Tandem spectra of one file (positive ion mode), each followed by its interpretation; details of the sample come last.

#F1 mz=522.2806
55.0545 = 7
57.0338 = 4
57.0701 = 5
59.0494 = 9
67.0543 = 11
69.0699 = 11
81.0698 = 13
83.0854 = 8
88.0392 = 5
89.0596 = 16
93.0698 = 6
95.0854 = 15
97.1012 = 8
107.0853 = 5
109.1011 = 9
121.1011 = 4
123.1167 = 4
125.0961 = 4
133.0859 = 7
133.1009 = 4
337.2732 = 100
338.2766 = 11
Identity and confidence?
Composition C24H45NO9P+; not identified further. Class: Glycerophospholipids. Estimated probability 0.99. RT = 362 s.
Fragment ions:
  337.2732 C21H37O3+
  133.1009 C10H13+
  133.0859 C6H13O3+
  125.0961 C8H13O+
  123.1167 C9H15+
  121.1011 C9H13+
  109.1011 C8H13+
  107.0853 C8H11+
  97.1012 C7H13+
  95.0854 C7H11+
  93.0698 C7H9+
  89.0596 C4H9O2+
  88.0392 C3H6NO2+
  83.0854 C6H11+
  81.0698 C6H9+
  69.0699 C5H9+
  67.0543 C5H7+
  59.0494 C3H7O+
  57.0701 C4H9+
  55.0545 C4H7+

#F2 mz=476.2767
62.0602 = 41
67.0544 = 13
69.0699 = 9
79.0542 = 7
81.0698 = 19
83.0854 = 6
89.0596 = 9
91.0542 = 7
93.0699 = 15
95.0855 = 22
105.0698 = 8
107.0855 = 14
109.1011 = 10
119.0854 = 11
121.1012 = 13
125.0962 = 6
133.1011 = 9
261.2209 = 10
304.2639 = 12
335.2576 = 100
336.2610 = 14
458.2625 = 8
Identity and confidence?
[M+H]+ of LPE 18:3, C23H42NO7P (rule-based lipid annotation). RT = 354 s.
Fragment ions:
  335.2576 C21H35O3+
  304.2639 C20H34NO+
  261.2209 C18H29O+
  133.1011 C10H13+
  125.0962 C8H13O+
  121.1012 C9H13+
  119.0854 C9H11+
  109.1011 C8H13+
  107.0855 C8H11+
  105.0698 C8H9+
  95.0855 C7H11+
  93.0699 C7H9+
  91.0542 C7H7+
  89.0596 C4H9O2+
  83.0854 C6H11+
  81.0698 C6H9+
  79.0542 C6H7+
  69.0699 C5H9+
  67.0544 C5H7+
  62.0602 C2H8NO+

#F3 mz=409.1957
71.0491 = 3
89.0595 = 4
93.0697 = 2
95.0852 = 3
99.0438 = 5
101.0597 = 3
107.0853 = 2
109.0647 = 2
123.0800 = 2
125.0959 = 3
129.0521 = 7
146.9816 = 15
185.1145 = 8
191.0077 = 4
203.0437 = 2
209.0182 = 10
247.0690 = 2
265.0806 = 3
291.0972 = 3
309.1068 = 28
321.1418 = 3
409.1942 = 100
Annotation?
Ion C16H35NaO8P+, likely [M+Na]+ of C16H35O8P; structure open. Class: Organic phosphoric acids and derivatives. Estimated probability 0.94. RT = 302 s.
Fragment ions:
  409.1942 precursor
  309.1068 C10H23NaO7P+
  291.0972 C10H21NaO6P+
  265.0806 C8H19NaO6P+
  209.0182 C4H11NaO6P+
  203.0437 C6H13NaO4P+
  191.0077 C4H9NaO5P+
  185.1145 C8H18NaO3+
  146.9816 C2H5NaO4P+
  129.0521 C4H10NaO3+
  125.0959 C8H13O+
  123.0800 C8H11O+
  109.0647 C7H9O+
  107.0853 C8H11+
  101.0597 C5H9O2+
  99.0438 C5H7O2+
  95.0852 C7H11+
  93.0697 C7H9+
  89.0595 C4H9O2+
  71.0491 C4H7O+
Structure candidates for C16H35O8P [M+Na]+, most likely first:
  CCCCOCCOP(=O)(OCCOCCO)OCCOCCCC (in silico): 0.14
  bis[2-(2-butoxyethoxy)ethyl] hydrogen phosphate, CCCCOCCOCCOP(=O)(O)OCCOCCOCCCC: 0.03
  something else: 0.83

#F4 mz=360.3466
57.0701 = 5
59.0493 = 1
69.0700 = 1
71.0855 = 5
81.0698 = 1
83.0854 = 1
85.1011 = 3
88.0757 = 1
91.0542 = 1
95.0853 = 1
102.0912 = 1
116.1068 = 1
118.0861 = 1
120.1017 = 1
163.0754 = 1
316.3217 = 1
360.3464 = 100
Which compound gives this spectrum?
Ion formula probably C21H46NO3+. Estimated probability 0.78. RT = 345 s.
Fragment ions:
  360.3464 precursor
  120.1017 C5H14NO2+
  118.0861 C5H12NO2+
  116.1068 C6H14NO+
  102.0912 C5H12NO+
  95.0853 C7H11+
  91.0542 C7H7+
  88.0757 C4H10NO+
  85.1011 C6H13+
  83.0854 C6H11+
  81.0698 C6H9+
  71.0855 C5H11+
  69.0700 C5H9+
  59.0493 C3H7O+
  57.0701 C4H9+

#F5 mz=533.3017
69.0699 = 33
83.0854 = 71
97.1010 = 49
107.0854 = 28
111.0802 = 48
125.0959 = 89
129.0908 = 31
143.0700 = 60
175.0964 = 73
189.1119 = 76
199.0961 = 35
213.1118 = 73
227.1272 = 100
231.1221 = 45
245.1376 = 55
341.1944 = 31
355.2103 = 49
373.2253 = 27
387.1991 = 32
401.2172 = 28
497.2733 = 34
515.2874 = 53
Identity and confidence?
The ion is best explained as C30H46O6P+. RT = 306 s.
Fragment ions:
  143.0700 C7H11O3+
  129.0908 C7H13O2+
  125.0959 C8H13O+
  111.0802 C7H11O+
  107.0854 C8H11+
  97.1010 C7H13+
  83.0854 C6H11+
  69.0699 C5H9+

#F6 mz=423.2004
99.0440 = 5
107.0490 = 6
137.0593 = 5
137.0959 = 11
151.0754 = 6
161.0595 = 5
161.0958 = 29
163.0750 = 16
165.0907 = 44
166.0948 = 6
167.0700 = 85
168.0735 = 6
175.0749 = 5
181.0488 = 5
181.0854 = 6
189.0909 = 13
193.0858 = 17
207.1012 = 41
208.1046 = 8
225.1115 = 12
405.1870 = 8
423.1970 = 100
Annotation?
Unassigned. RT = 192 s

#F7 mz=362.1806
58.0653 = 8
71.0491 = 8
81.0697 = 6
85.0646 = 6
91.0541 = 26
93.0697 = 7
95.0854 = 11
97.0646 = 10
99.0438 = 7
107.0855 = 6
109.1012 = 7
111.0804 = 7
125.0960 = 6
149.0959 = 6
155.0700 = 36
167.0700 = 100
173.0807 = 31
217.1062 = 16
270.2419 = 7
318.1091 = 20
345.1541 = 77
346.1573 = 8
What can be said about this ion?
Composition C16H28NO8+; not identified further. Estimated probability 0.99. RT = 273 s.
Fragment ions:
  345.1541 C16H25O8+ (loss of NH3)
  217.1062 C10H17O5+
  173.0807 C8H13O4+
  167.0700 C9H11O3+
  155.0700 C8H11O3+
  149.0959 C10H13O+
  125.0960 C8H13O+
  111.0804 C7H11O+
  109.1012 C8H13+
  107.0855 C8H11+
  99.0438 C5H7O2+
  97.0646 C6H9O+
  95.0854 C7H11+
  93.0697 C7H9+
  91.0541 C7H7+
  85.0646 C5H9O+
  81.0697 C6H9+
  71.0491 C4H7O+

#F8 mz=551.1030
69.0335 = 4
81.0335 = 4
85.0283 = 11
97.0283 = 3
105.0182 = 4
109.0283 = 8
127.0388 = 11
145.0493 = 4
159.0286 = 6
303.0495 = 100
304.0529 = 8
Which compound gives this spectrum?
Quercetin 3-O-malonylglucoside, C24H22O15, [M+H]+, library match (level 2). SMILES OC1C(COC(=O)CC(=O)O)OC(Oc2c(-c3ccc(O)c(O)c3)oc3cc(O)cc(O)c3c2=O)C(O)C1O Regioisomers cannot be ruled out by MS2. Compound class: Flavonoids. RT = 203 s.
Fragment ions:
  303.0495 C15H11O7+
  159.0286 C6H7O5+
  145.0493 C6H9O4+
  127.0388 C6H7O3+
  109.0283 C6H5O2+
  105.0182 C3H5O4+
  97.0283 C5H5O2+
  85.0283 C4H5O2+
  81.0335 C5H5O+
  69.0335 C4H5O+

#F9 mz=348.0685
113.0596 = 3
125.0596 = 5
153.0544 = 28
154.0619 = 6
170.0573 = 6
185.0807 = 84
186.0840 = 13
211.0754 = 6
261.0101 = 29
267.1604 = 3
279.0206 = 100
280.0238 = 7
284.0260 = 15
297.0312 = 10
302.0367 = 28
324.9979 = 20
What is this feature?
Unassigned. RT = 113 s

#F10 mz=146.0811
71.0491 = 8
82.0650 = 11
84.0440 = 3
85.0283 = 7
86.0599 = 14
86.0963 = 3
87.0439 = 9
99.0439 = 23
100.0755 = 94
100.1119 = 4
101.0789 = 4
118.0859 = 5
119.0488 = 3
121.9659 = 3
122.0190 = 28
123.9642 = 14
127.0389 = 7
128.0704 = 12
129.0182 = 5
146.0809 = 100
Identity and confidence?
Composition C6H12NO3+; not identified further. Estimated probability 1.00. RT = 27 s.
Fragment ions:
  146.0809 precursor
  128.0704 C6H10NO2+ (loss of H2O)
  118.0859 C5H12NO2+ (loss of CO)
  100.0755 C5H10NO+ (loss of CH2O2)
  99.0439 C5H7O2+ (loss of CH5NO)
  87.0439 C4H7O2+ (loss of C2H5NO)
  86.0599 C4H8NO+ (loss of C2H4O2)
  85.0283 C4H5O2+ (loss of C2H7NO)
  82.0650 C5H8N+ (loss of CH2O2 + H2O)
  71.0491 C4H7O+ (loss of C2H5NO2)

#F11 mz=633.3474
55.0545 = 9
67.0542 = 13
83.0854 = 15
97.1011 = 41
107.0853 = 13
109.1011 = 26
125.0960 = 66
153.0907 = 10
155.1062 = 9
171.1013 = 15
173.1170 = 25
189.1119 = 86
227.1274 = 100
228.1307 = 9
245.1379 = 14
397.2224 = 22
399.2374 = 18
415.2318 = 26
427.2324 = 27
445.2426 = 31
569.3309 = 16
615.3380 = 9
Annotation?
Ion formula probably C31H53O13+. Another ion of the same compound would help confirm this. Estimated probability 0.86. RT = 333 s.
Fragment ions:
  615.3380 C31H51O12+ (loss of H2O)
  569.3309 C30H49O10+ (loss of CH2O2 + H2O)
  445.2426 C22H37O9+
  427.2324 C22H35O8+
  415.2318 C21H35O8+
  399.2374 C21H35O7+
  397.2224 C21H33O7+
  245.1379 C12H21O5+
  227.1274 C12H19O4+
  189.1119 C9H17O4+
  173.1170 C9H17O3+
  171.1013 C9H15O3+
  155.1062 C9H15O2+
  153.0907 C9H13O2+
  125.0960 C8H13O+
  109.1011 C8H13+
  107.0853 C8H11+
  97.1011 C7H13+
  83.0854 C6H11+
  67.0542 C5H7+
  55.0545 C4H7+

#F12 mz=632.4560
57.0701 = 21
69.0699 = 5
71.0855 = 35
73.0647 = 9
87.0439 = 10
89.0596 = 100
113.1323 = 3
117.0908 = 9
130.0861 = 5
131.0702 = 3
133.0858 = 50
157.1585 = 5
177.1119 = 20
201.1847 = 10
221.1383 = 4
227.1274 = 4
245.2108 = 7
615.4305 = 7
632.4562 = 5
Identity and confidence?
Composition C30H66NO12+; not identified further. Class: Organooxygen compounds. Estimated probability 0.99. RT = 348 s.
Fragment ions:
  632.4562 precursor
  615.4305 C30H63O12+ (loss of NH3)
  245.2108 C14H29O3+
  221.1383 C10H21O5+
  201.1847 C12H25O2+
  177.1119 C8H17O4+
  157.1585 C10H21O+
  133.0858 C6H13O3+
  117.0908 C6H13O2+
  89.0596 C4H9O2+
  87.0439 C4H7O2+
  73.0647 C4H9O+
  71.0855 C5H11+
  69.0699 C5H9+
  57.0701 C4H9+

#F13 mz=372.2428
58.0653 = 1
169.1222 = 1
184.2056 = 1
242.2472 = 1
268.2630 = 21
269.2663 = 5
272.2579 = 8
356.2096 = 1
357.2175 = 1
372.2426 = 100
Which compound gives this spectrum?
Unassigned. RT = 351 s

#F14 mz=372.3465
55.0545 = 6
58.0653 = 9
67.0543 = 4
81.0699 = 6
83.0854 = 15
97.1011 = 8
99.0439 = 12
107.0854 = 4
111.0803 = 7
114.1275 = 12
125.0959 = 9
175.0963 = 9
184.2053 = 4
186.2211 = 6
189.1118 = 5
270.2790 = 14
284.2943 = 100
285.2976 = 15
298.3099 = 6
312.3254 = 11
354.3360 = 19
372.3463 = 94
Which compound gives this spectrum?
Ion formula probably C22H46NO3+. Estimated probability 0.79. RT = 329 s.
Fragment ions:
  372.3463 precursor
  354.3360 C22H44NO2+ (loss of H2O)
  312.3254 C20H42NO+ (loss of C2H4O2)
  298.3099 C19H40NO+ (loss of C3H6O2)
  284.2943 C18H38NO+ (loss of C4H8O2)
  270.2790 C17H36NO+
  186.2211 C12H28N+
  184.2053 C12H26N+
  125.0959 C8H13O+
  114.1275 C7H16N+
  111.0803 C7H11O+
  107.0854 C8H11+
  99.0439 C5H7O2+
  97.1011 C7H13+
  83.0854 C6H11+
  81.0699 C6H9+
  67.0543 C5H7+
  58.0653 C3H8N+
  55.0545 C4H7+

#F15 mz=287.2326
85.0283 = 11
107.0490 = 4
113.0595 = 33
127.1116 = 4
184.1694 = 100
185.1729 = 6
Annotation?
Composition C15H31N2O3+; not identified further. Estimated probability 0.92. RT = 218 s.
Fragment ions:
  184.1694 C11H22NO+
  127.1116 C8H15O+
  113.0595 C6H9O2+
  85.0283 C4H5O2+
Structure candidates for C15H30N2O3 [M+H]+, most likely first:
  carboxymethyl-dimethyl-[3-(octanoylamino)propyl]azanium, CCCCCCCC(=O)NCCC[N+](C)(C)CC(=O)[O-]: 0.23
  something else: 0.77

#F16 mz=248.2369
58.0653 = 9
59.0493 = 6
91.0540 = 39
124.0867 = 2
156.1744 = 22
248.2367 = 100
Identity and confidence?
Composition C17H30N+; not identified further. Class: Benzene and substituted derivatives. Estimated probability 1.00. RT = 293 s.
Fragment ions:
  248.2367 precursor
  156.1744 C10H22N+ (loss of C7H8)
  91.0540 C7H7+
  58.0653 C3H8N+

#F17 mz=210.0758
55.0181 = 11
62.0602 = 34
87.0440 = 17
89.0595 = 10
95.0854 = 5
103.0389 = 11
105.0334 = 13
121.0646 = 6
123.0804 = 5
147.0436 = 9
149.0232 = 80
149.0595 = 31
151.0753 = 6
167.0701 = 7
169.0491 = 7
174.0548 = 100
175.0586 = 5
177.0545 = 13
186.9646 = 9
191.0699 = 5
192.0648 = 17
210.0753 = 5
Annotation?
Composition C10H12NO4+; not identified further. Estimated probability 1.00. RT = 40 s.
Fragment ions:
  210.0753 precursor
  192.0648 C10H10NO3+ (loss of H2O)
  174.0548 C10H8NO2+ (loss of 2 H2O)
  169.0491 C8H9O4+ (loss of C2H3N)
  167.0701 C9H11O3+ (loss of HNCO)
  151.0753 C9H11O2+ (loss of CHNO2)
  149.0595 C9H9O2+ (loss of CH3NO2)
  149.0232 C8H5O3+ (loss of C2H7NO)
  147.0436 C9H7O2+ (loss of CH5NO2)
  123.0804 C8H11O+ (loss of C2HNO3)
  121.0646 C8H9O+ (loss of C2H3NO3)
  105.0334 C7H5O+
  103.0389 C4H7O3+
  95.0854 C7H11+
  89.0595 C4H9O2+
  87.0440 C4H7O2+
  62.0602 C2H8NO+
  55.0181 C3H3O+

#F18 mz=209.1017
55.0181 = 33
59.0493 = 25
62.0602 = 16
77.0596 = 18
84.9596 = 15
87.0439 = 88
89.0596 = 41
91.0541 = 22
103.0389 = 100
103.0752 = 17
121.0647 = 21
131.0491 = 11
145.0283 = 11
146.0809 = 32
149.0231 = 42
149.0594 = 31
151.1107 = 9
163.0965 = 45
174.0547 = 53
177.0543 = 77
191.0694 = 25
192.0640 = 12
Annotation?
Composition C8H17O6+; not identified further. Estimated probability 0.99. RT = 29 s.
Fragment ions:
  163.0965 C7H15O4+ (loss of CH2O2)
  103.0752 C5H11O2+
  103.0389 C4H7O3+
  91.0541 C7H7+
  89.0596 C4H9O2+
  87.0439 C4H7O2+
  77.0596 C3H9O2+
  59.0493 C3H7O+
  55.0181 C3H3O+

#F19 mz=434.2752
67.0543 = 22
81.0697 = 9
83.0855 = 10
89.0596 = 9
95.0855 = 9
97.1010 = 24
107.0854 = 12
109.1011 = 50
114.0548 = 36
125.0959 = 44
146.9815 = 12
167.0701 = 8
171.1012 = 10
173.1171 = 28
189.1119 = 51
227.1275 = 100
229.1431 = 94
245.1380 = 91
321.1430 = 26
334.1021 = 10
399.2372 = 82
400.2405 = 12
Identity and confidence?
Composition C21H40NO8+; not identified further. Estimated probability 0.99. RT = 305 s.
Fragment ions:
  399.2372 C21H35O7+ (loss of H2O + NH3)
  245.1380 C12H21O5+
  229.1431 C12H21O4+
  227.1275 C12H19O4+
  189.1119 C9H17O4+
  173.1171 C9H17O3+
  171.1012 C9H15O3+
  167.0701 C9H11O3+
  125.0959 C8H13O+
  109.1011 C8H13+
  107.0854 C8H11+
  97.1010 C7H13+
  95.0855 C7H11+
  89.0596 C4H9O2+
  83.0855 C6H11+
  81.0697 C6H9+
  67.0543 C5H7+

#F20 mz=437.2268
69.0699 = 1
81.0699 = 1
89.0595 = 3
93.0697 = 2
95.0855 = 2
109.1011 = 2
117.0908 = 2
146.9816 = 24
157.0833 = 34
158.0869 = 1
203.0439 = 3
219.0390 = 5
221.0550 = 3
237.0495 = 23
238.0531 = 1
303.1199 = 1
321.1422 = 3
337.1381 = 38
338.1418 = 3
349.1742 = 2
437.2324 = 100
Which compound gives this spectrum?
[M+Na]+ of C18H39O8P; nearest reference C(COP(=O)(OCCOCCCC)OCCOCCC(C)O)OCCCC, or a close isomer. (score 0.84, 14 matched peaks). RT = 358 s.
Fragment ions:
  337.1381 C12H27NaO7P+
  321.1422 C12H27NaO6P+
  237.0495 C6H15NaO6P+
  221.0550 C6H15NaO5P+
  219.0390 C6H13NaO5P+
  203.0439 C6H13NaO4P+
  157.0833 C6H14NaO3+
  146.9816 C2H5NaO4P+

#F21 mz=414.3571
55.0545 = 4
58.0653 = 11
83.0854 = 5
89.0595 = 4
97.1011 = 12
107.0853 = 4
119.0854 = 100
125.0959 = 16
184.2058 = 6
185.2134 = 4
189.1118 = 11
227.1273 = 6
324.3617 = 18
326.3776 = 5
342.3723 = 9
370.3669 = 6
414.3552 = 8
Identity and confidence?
Ion formula probably C24H48NO4+. Estimated probability 0.77. RT = 342 s.
Fragment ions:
  414.3552 precursor
  370.3669 C23H48NO2+ (loss of CO2)
  342.3723 C22H48NO+ (loss of C2O3)
  326.3776 C22H48N+ (loss of C2O4)
  324.3617 C22H46N+ (loss of C2H2O4)
  227.1273 C12H19O4+
  189.1118 C9H17O4+
  184.2058 C12H26N+
  125.0959 C8H13O+
  119.0854 C9H11+
  107.0853 C8H11+
  97.1011 C7H13+
  83.0854 C6H11+
  58.0653 C3H8N+
  55.0545 C4H7+

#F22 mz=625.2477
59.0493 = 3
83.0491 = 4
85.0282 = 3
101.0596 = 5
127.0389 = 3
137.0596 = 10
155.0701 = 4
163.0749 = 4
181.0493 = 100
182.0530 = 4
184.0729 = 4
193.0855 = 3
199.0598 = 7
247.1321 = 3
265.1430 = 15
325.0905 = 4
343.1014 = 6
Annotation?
Ion C30H41O14+, likely [M+H]+ of C30H40O14; structure open. Estimated probability 0.96. RT = 226 s.
Fragment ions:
  343.1014 C15H19O9+
  265.1430 C15H21O4+
  199.0598 C9H11O5+
  181.0493 C9H9O4+
  155.0701 C8H11O3+
  137.0596 C8H9O2+
  101.0596 C5H9O2+
Structure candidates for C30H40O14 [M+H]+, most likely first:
  COc1cc(C(=O)OCC2OC(OC3CC4(C)COC(C)(C3)C4(O)C=CC(C)=CC(=O)O)C(O)C(O)C2O)cc(OC)c1O: 0.22
  something else: 0.78

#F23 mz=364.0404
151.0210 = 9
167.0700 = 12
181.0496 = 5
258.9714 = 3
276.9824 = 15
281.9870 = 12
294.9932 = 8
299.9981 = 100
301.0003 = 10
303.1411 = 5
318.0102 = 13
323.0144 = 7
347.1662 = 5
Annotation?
Unassigned. RT = 96 s

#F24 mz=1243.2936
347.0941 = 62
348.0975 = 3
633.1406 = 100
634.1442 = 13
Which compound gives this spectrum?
No annotation. RT = 188 s

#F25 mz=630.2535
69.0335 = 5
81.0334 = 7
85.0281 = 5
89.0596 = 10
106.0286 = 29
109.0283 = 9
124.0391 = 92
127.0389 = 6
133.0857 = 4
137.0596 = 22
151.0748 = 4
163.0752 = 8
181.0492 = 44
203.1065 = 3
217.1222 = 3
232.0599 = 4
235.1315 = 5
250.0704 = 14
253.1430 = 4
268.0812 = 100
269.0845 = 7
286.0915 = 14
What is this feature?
Composition C32H40NO12+; not identified further. Estimated probability 0.99. RT = 225 s.
Fragment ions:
  286.0915 C12H16NO7+
  268.0812 C12H14NO6+
  250.0704 C12H12NO5+
  181.0492 C9H9O4+
  163.0752 C10H11O2+
  137.0596 C8H9O2+
  127.0389 C6H7O3+
  124.0391 C6H6NO2+
  109.0283 C6H5O2+
  106.0286 C6H4NO+
  89.0596 C4H9O2+
  85.0281 C4H5O2+
  81.0334 C5H5O+
  69.0335 C4H5O+

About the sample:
Source given for the study: built environment
Instrument: Q Exactive
Preparation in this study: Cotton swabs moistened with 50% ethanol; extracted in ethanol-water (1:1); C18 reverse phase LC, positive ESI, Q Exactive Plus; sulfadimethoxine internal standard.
Run details: material: linoleum surface swab; surface location: floor_by_exit; extract: 50% ethanol; method: C18 positive ESI Q Exactive Plus; setting: research building
Study: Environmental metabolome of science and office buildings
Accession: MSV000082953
